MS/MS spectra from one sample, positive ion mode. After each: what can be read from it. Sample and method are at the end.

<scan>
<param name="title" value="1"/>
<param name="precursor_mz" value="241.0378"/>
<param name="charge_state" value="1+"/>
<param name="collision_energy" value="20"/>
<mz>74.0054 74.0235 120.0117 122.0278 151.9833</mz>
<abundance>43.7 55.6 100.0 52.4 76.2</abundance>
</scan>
Ion C6H8F3N4OS+; neutral C6H7F3N4OS, RDBE 4; structure open. tR 12.4 min.
Peaks:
- 74.0054 = C2H4NS+

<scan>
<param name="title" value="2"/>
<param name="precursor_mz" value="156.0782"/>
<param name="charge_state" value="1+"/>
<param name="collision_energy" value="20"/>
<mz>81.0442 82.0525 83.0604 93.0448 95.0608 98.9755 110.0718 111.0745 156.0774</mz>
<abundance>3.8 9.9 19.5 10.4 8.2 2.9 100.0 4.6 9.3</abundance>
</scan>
histidine, C6H9N3O2, [M+H]+, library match (level 2). SMILES NC(Cc1cnc[nH]1)C(=O)O. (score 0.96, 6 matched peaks). tR 12.5 min.
Peaks:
- 81.0442 = C4H5N2+ (piece *Cc1cnc[nH]1)
- 83.0604 = C4H7N2+ (piece *Cc1cnc[nH]1)
- 93.0448 = C5H5N2+ (CH5NO2 lost)
- 95.0608 = C5H7N2+ (CH3NO2 lost)
- 110.0718 = C5H8N3+ histidine immonium
- 156.0774 = C6H10N3O2+ precursor

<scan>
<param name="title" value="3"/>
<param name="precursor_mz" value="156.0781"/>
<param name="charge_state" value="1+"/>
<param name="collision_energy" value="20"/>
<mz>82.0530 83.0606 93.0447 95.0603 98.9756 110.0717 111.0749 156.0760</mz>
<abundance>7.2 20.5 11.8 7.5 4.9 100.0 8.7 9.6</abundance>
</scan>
C6H9N3O2, seen as [M+H]+. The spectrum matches histidine, NC(Cc1cnc[nH]1)C(=O)O (MSI level 2). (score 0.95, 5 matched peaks). tR 12.4 min.
Peaks:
- 83.0606 = C4H7N2+ (piece *Cc1cnc[nH]1)
- 93.0447 = C5H5N2+ (CH5NO2 lost)
- 95.0603 = C5H7N2+ (CH3NO2 lost)
- 110.0717 = C5H8N3+ histidine immonium
- 156.0760 = C6H10N3O2+ precursor

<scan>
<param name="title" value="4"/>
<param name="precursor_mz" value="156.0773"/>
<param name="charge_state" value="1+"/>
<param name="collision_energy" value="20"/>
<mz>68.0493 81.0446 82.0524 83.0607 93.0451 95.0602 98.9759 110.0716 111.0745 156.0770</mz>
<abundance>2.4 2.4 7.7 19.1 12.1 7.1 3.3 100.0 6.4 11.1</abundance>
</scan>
Level 2: histidine | C6H9N3O2 | [M+H]+ | NC(Cc1cnc[nH]1)C(=O)O. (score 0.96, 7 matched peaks). tR 12.3 min.
Peaks:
- 68.0493 = C4H6N+ (C2H4N2O2 lost)
- 81.0446 = C4H5N2+ (piece *Cc1cnc[nH]1)
- 83.0607 = C4H7N2+ (piece *Cc1cnc[nH]1)
- 93.0451 = C5H5N2+ (CH5NO2 lost)
- 95.0602 = C5H7N2+ (CH3NO2 lost)
- 110.0716 = C5H8N3+ histidine immonium
- 156.0770 = C6H10N3O2+ precursor

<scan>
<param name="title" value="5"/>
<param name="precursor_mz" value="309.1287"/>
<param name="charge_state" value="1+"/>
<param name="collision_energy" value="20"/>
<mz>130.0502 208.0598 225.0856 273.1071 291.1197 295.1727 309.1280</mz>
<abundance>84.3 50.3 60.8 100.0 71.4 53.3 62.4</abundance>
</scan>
C11H21N2O8+; most likely C11H20N2O8 as [M+H]+. No structure assigned. (p = 0.96). tR 12.7 min.
Peaks:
- 130.0502 = C5H8NO3+
- 208.0598 = C10H10NO4+
- 273.1071 = C11H17N2O6+ (2 H2O lost)
- 291.1197 = C11H19N2O7+ (H2O lost)
- 309.1280 = C11H21N2O8+ precursor
Candidates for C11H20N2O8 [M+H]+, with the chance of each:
- NC(=O)CCC(N)C(=O)OC(C=O)C(O)C(O)C(O)CO, p=6%
- NC(CCC(=O)NC(C=O)C(O)C(O)C(O)CO)C(=O)O, p=4%
- other, p=90%

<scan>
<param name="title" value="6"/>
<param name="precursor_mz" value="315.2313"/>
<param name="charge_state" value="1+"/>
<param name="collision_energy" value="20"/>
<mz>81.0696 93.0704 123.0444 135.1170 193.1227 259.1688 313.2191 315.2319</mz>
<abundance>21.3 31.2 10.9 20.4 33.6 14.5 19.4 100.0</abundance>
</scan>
C21H31O2+; most likely C21H30O2 as [M+H]+. No structure assigned. (p = 0.89). tR 12.7 min.
Peaks:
- 81.0696 = C6H9+
- 93.0704 = C7H9+
- 123.0444 = C7H7O2+
- 135.1170 = C10H15+
- 193.1227 = C12H17O2+
- 259.1688 = C17H23O2+ (C4H8 lost)
- 315.2319 = C21H31O2+ precursor
Candidates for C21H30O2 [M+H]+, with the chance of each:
- delta-8-tetrahydrocannabinol, CCCCCc1cc(O)c2c(c1)OC(C)(C)C1CC=C(C)CC21, p=22%
- Cannabidiol, C=C(C)C1CCC(C)=CC1c1c(O)cc(CCCCC)cc1O, p=11%
- CCCCCc1cc(O)c2c(c1)OC(C)(C)C1CCC=C(C)C21, p=3%
- CCCCCc1cc(O)c2c(c1)OC1(C)CC=C(C(C)C)C2C1, p=3%
- other, p=61%

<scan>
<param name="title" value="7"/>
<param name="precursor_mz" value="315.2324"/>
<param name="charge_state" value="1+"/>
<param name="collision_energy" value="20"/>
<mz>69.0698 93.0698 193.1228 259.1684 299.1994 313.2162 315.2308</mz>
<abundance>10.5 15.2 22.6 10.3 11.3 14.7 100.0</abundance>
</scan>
C21H31O2+; most likely C21H30O2 as [M+H]+. No structure assigned. (p = 0.89). tR 12.7 min.
Peaks:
- 69.0698 = C5H9+
- 93.0698 = C7H9+
- 193.1228 = C12H17O2+
- 259.1684 = C17H23O2+ (C4H8 lost)
- 299.1994 = C20H27O2+ (CH4 lost)
- 315.2308 = C21H31O2+ precursor
Candidates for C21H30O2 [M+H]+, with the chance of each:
- delta9-Tetrahydrocannabinol, CCCCCc1cc(O)c2c(c1)OC(C)(C)C1CCC(C)=CC21, p=30%
- Cannabidiol, C=C(C)C1CCC(C)=CC1c1c(O)cc(CCCCC)cc1O, p=18%
- Abnormal cannabidiol, C=C(C)C1CCC(C)=CC1c1c(O)cc(O)cc1CCCCC, p=5%
- CCCCCc1cc(O)c2c(c1)OC1(C)CC=C(C(C)C)C2C1, p=5%
- other, p=42%

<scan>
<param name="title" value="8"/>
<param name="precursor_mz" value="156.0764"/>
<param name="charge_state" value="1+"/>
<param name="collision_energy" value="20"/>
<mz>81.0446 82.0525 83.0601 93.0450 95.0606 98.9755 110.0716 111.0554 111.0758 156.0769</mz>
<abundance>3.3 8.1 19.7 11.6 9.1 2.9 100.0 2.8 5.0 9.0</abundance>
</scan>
Putatively histidine (C6H9N3O2, [M+H]+): O=C(O)C(N)Cc1cnc[nH]1. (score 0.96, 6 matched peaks). tR 12.5 min.
Peaks:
- 81.0446 = C4H5N2+ (piece *Cc1cnc[nH]1)
- 83.0601 = C4H7N2+ (piece *Cc1cnc[nH]1)
- 93.0450 = C5H5N2+ (CH5NO2 lost)
- 95.0606 = C5H7N2+ (CH3NO2 lost)
- 110.0716 = C5H8N3+ histidine immonium
- 111.0554 = C5H7N2O+ (CH3NO lost)
- 156.0769 = C6H10N3O2+ precursor

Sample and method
Source: Homo sapiens
Mass spectrometer: Bruker Impact II QqTOF
Method: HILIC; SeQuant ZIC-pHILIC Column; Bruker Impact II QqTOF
Clinical group: decompensated NAFLD-related cirrhosis
Material: serum
Sample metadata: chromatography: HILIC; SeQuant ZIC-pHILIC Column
Dataset: Cirrhosis-related metabolomics study
Repository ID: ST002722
